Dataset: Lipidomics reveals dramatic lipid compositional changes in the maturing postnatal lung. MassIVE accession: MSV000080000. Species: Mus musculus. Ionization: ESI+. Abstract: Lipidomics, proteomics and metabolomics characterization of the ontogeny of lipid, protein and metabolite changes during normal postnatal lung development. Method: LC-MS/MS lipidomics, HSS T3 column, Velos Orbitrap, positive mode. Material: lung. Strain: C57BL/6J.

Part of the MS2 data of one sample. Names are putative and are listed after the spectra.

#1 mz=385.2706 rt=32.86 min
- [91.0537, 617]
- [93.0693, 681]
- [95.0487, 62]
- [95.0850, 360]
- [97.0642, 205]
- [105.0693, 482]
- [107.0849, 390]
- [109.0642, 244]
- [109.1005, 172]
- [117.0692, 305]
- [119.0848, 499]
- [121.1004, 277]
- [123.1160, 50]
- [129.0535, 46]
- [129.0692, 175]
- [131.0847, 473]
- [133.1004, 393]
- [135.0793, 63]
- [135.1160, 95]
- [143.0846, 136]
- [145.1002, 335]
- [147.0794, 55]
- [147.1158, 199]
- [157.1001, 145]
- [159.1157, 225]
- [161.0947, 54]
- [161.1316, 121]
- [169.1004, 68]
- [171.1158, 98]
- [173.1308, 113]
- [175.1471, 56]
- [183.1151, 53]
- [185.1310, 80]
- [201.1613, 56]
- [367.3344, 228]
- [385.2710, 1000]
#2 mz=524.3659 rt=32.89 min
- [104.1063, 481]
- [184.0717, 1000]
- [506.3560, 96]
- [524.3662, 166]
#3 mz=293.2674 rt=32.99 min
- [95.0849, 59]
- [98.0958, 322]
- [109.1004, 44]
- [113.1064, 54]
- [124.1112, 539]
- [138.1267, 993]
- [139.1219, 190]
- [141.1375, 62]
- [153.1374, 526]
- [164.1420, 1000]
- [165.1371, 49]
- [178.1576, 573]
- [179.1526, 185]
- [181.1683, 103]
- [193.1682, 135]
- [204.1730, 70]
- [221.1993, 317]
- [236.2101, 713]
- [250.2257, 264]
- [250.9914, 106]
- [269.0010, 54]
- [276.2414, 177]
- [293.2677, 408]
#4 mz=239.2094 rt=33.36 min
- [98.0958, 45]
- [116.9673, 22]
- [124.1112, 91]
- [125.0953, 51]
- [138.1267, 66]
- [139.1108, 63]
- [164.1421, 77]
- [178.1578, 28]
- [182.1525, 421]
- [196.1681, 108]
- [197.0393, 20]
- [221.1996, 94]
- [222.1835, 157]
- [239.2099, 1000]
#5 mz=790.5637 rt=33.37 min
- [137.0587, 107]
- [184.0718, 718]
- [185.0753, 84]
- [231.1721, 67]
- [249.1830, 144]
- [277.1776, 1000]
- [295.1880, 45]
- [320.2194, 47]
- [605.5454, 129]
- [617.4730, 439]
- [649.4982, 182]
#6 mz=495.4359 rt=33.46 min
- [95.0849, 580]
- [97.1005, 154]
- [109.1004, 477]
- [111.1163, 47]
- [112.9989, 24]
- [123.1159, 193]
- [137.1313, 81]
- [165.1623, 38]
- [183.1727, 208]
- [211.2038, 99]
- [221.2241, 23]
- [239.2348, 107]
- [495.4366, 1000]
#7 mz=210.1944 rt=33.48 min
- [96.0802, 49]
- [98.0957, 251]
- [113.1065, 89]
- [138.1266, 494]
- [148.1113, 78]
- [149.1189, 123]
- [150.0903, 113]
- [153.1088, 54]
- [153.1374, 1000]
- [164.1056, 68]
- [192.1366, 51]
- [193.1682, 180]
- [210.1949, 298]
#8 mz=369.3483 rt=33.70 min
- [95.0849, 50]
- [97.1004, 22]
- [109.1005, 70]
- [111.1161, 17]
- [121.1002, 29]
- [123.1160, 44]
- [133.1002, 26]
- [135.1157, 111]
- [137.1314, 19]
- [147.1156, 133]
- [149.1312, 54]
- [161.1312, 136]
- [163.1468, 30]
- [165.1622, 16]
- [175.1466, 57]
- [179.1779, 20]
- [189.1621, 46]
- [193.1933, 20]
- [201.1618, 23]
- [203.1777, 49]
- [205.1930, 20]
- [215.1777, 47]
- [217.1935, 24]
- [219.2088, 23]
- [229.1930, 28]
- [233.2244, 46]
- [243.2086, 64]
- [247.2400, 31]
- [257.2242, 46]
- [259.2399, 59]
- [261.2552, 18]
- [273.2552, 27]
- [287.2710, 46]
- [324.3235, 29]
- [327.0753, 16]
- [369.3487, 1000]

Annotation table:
1 (385.2706): The ion is C25H37O3+.
Peak formulas, by exact mass: 385.2710 C25H37O3+ precursor; 201.1613 C15H21+ loss of C10H16O3; 185.1310 C14H17+; 183.1151 C14H15+; 175.1471 C13H19+; 173.1308 C13H17+; 171.1158 C13H15+; 169.1004 C13H13+; 161.1316 C12H17+; 161.0947 C11H13O+; 159.1157 C12H15+; 157.1001 C12H13+; 147.1158 C11H15+; 147.0794 C10H11O+; 145.1002 C11H13+; 143.0846 C11H11+; 135.1160 C10H15+; 135.0793 C9H11O+; 133.1004 C10H13+; 131.0847 C10H11+; 129.0692 C10H9+; 129.0535 C6H9O3+; 123.1160 C9H15+; 121.1004 C9H13+; 119.0848 C9H11+; 117.0692 C9H9+; 109.1005 C8H13+; 109.0642 C7H9O+; 107.0849 C8H11+; 105.0693 C8H9+; 97.0642 C6H9O+; 95.0850 C7H11+; 95.0487 C6H7O+; 93.0693 C7H9+; 91.0537 C7H7+
2 (524.3659): LPC 18:0, C26H54NO7P, [M+H]+; lysophosphatidylcholine by its class-specific fragments.
Peak formulas, by exact mass: 524.3662 C26H55NO7P+ precursor; 506.3560 C26H53NO6P+ loss of H2O; 184.0717 C5H15NO4P+; 104.1063 C5H14NO+
3 (293.2674): Ion C17H33N4+, likely [M+H]+ of C17H32N4; structure open.
Peak formulas, by exact mass: 293.2677 C17H33N4+ precursor; 276.2414 C17H30N3+ loss of NH3; 250.2257 C15H28N3+ loss of C2H5N; 236.2101 C14H26N3+ loss of C3H7N; 221.1993 C14H25N2+ loss of C3H8N2; 204.1730 C14H22N+ loss of C3H11N3; 193.1682 C12H21N2+ loss of C5H12N2; 181.1683 C11H21N2+ loss of C6H12N2; 179.1526 C11H19N2+ loss of C6H14N2; 178.1576 C12H20N+ loss of C5H13N3; 165.1371 C10H17N2+ loss of C7H16N2; 164.1420 C11H18N+ loss of C6H15N3; 153.1374 C9H17N2+ loss of C8H16N2; 141.1375 C8H17N2+ loss of C9H16N2; 139.1219 C8H15N2+ loss of C9H18N2; 138.1267 C9H16N+ loss of C8H17N3; 124.1112 C8H14N+ loss of C9H19N3; 113.1064 C6H13N2+ loss of C11H20N2; 109.1004 C8H13+ loss of C9H20N4; 98.0958 C6H12N+ loss of C11H21N3; 95.0849 C7H11+ loss of C10H22N4
4 (239.2094): Ion C14H27N2O+, likely [M+H]+ of C14H26N2O; structure open.
Peak formulas, by exact mass: 239.2099 C14H27N2O+ precursor; 222.1835 C14H24NO+ loss of NH3; 221.1996 C14H25N2+ loss of H2O; 196.1681 C12H22NO+ loss of C2H5N; 182.1525 C11H20NO+ loss of C3H7N; 178.1578 C12H20N+ loss of C2H7NO; 164.1421 C11H18N+ loss of C3H9NO; 139.1108 C9H15O+ loss of C5H12N2; 138.1267 C9H16N+ loss of C5H11NO; 125.0953 C8H13O+ loss of C6H14N2; 124.1112 C8H14N+ loss of C6H13NO; 98.0958 C6H12N+ loss of C8H15NO
5 (790.5637): ether phosphatidylcholine; PC O-38:7; C46H80NO7P; [M+H]+. Sum composition; the individual chains are not resolved.
Peak formulas, by exact mass: 605.5454 C39H73O4+ loss of C7H8NO3P; 320.2194 C19H30NO3+; 295.1880 C17H27O4+; 277.1776 C17H25O3+; 249.1830 C16H25O2+; 231.1721 C16H23O+; 184.0718 C5H15NO4P+; 137.0587 C8H9O2+
6 (495.4359): The ion is C31H59O4+.
Peak formulas, by exact mass: 495.4366 C31H59O4+ precursor; 239.2348 C16H31O+; 221.2241 C16H29+; 211.2038 C14H27O+; 183.1727 C12H23O+; 165.1623 C12H21+; 137.1313 C10H17+; 123.1159 C9H15+; 111.1163 C8H15+; 109.1004 C8H13+; 97.1005 C7H13+; 95.0849 C7H11+
7 (210.1944): Ion C12H24N3+, likely [M+H]+ of C12H23N3; structure open.
Peak formulas, by exact mass: 210.1949 C12H24N3+ precursor; 193.1682 C12H21N2+ loss of NH3; 153.1374 C9H17N2+ loss of C3H7N; 149.1189 C10H15N+•; 138.1266 C9H16N+ loss of C3H8N2; 113.1065 C6H13N2+ loss of C6H11N; 98.0957 C6H12N+ loss of C6H12N2; 96.0802 C6H10N+ loss of C6H14N2
8 (369.3483): The ion is C27H45+. Likely class: Steroids and steroid derivatives.
Peak formulas, by exact mass: 369.3487 C27H45+ precursor; 287.2710 C21H35+ loss of C6H10; 273.2552 C20H33+ loss of C7H12; 261.2552 C19H33+ loss of C8H12; 259.2399 C19H31+ loss of C8H14; 257.2242 C19H29+ loss of C8H16; 247.2400 C18H31+ loss of C9H14; 243.2086 C18H27+ loss of C9H18; 233.2244 C17H29+ loss of C10H16; 229.1930 C17H25+ loss of C10H20; 219.2088 C16H27+ loss of C11H18; 217.1935 C16H25+ loss of C11H20; 215.1777 C16H23+ loss of C11H22; 205.1930 C15H25+ loss of C12H20; 203.1777 C15H23+ loss of C12H22; 201.1618 C15H21+ loss of C12H24; 193.1933 C14H25+ loss of C13H20; 189.1621 C14H21+ loss of C13H24; 179.1779 C13H23+ loss of C14H22; 175.1466 C13H19+ loss of C14H26; 165.1622 C12H21+; 163.1468 C12H19+; 161.1312 C12H17+; 149.1312 C11H17+; 147.1156 C11H15+; 137.1314 C10H17+; 135.1157 C10H15+; 133.1002 C10H13+; 123.1160 C9H15+; 121.1002 C9H13+; 111.1161 C8H15+; 109.1005 C8H13+; 97.1004 C7H13+; 95.0849 C7H11+
